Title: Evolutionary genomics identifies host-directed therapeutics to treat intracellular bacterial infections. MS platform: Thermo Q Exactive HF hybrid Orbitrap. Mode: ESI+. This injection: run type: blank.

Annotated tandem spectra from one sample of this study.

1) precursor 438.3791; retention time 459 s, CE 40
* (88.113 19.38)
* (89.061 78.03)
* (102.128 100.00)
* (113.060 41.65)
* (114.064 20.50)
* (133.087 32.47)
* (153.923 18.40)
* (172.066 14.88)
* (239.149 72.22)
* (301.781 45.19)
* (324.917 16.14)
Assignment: Ion formula C23H52NO6+; adduct and structure open. Estimated probability 0.96.
Peaks:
113.060: C6H9O2+

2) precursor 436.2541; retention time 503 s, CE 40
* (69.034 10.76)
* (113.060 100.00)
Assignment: Ion C20H38NO9+, likely [M+NH4]+ of C20H34O9; structure open. Estimated probability 0.98.
Peaks:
69.034: C4H5O+
113.060: C6H9O2+
Ranked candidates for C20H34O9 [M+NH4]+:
C=C(C)C(=O)OCCOCCOCCOCCOCCOCCOC(=O)C(=C)C, p=56%
none of these, p=44%

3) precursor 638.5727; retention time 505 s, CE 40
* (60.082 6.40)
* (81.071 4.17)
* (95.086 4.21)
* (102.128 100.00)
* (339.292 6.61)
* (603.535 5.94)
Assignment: Ion formula C39H76NO5+; adduct and structure open. Likely class: Glycerolipids. Estimated probability 1.00.
Peaks:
81.071: C6H9+
95.086: C7H11+
339.292: C21H39O3+

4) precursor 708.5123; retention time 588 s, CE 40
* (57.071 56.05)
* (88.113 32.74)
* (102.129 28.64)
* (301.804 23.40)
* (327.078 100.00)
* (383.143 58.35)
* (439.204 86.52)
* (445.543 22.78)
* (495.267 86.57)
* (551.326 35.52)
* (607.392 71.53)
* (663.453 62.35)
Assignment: Unknown.

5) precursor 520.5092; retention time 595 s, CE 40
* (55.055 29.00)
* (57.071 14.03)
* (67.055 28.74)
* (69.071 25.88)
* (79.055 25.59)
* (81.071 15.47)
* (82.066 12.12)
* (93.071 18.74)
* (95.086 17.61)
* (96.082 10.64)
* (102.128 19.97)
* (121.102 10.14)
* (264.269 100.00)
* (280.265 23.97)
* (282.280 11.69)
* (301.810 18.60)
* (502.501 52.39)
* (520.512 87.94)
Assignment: Ion formula C34H66NO2+; adduct and structure open. Estimated probability 0.99.
Peaks:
55.055: C4H7+
57.071: C4H9+
67.055: C5H7+
69.071: C5H9+
79.055: C6H7+
81.071: C6H9+
82.066: C5H8N+
93.071: C7H9+
95.086: C7H11+
96.082: C6H10N+
102.128: C6H16N+
121.102: C9H13+
264.269: C18H34N+
280.265: C18H34NO+
282.280: C18H36NO+
502.501: C34H64NO+
520.512: C34H66NO2+ (precursor)

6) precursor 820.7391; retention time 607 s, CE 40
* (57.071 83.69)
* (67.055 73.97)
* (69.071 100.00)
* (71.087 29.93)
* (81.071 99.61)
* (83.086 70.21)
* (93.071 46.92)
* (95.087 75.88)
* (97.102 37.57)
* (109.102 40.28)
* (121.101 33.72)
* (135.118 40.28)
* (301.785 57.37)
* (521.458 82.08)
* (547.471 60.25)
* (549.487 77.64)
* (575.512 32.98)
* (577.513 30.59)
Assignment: Ion C51H98NO6+, likely [M+NH4]+ of C51H94O6; structure open. Estimated probability 0.94.
Peaks:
57.071: C4H9+
67.055: C5H7+
69.071: C5H9+
71.087: C5H11+
81.071: C6H9+
83.086: C6H11+
93.071: C7H9+
95.087: C7H11+
97.102: C7H13+
109.102: C8H13+
121.101: C9H13+
135.118: C10H15+

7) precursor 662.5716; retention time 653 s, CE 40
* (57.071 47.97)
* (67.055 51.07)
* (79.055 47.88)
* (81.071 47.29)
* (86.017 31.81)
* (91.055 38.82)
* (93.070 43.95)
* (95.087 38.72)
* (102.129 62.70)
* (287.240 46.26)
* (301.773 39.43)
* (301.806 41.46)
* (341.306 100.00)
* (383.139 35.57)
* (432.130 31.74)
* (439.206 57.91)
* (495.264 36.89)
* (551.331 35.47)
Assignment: Ion formula C41H76NO5+; adduct and structure open. Likely class: Glycerolipids. Estimated probability 0.97.
Peaks:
57.071: C4H9+
67.055: C5H7+
79.055: C6H7+
81.071: C6H9+
91.055: C7H7+
93.070: C7H9+
95.087: C7H11+
341.306: C21H41O3+

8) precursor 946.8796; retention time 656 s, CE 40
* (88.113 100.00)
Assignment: Ion formula C60H116NO6+; adduct and structure open. Estimated probability 0.93.

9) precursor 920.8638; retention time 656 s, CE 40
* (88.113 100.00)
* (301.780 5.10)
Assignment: Ion formula C58H114NO6+; adduct and structure open. Estimated probability 0.94.

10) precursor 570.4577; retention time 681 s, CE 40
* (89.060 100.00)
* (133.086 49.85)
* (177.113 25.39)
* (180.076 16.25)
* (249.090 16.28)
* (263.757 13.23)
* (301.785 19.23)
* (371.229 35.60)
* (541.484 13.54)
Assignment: Ion C29H64NO9+, likely [M+NH4]+ of C29H60O9; structure open. Estimated probability 0.92.
Peaks:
89.060: C4H9O2+
133.086: C6H13O3+
177.113: C8H17O4+
371.229: C16H35O9+
Ranked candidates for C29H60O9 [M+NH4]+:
CCCCCCCCCCCC(C)OCCOCCOCCOCCOCCOCCOCCOCCO, p=26%
CCCCCCCCCCCCCOCCOCCOCCOCCOCCOCCOCCOCCO, p=14%
CCCCCCCCCCC(CC)OCCOCCOCCOCCOCCOCCOCCOCCO (in silico), p=4%
CCCCCCC(CCCCCC)OCCOCCOCCOCCOCCOCCOCCOCCO (in silico), p=3%
none of these, p=53%

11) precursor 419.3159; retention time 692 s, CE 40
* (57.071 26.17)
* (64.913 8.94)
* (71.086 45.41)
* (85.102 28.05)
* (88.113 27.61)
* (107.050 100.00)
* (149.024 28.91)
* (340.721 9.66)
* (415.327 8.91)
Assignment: Ion C26H43O4+, likely [M+H]+ of C26H42O4; structure open. Estimated probability 0.95.
Peaks:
57.071: C4H9+
71.086: C5H11+
85.102: C6H13+
107.050: C7H7O+
149.024: C8H5O3+

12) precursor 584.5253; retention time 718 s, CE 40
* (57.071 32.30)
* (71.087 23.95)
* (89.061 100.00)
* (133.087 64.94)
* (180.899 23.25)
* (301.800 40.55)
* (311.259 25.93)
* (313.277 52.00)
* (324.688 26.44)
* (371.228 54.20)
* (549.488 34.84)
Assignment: [M+NH4]+ of DG 16:0_16:1, C35H66O5 (rule-based lipid annotation). Double-bond positions are not determined.
Peaks:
57.071: C4H9+
71.087: C5H11+
311.259: C19H35O3+
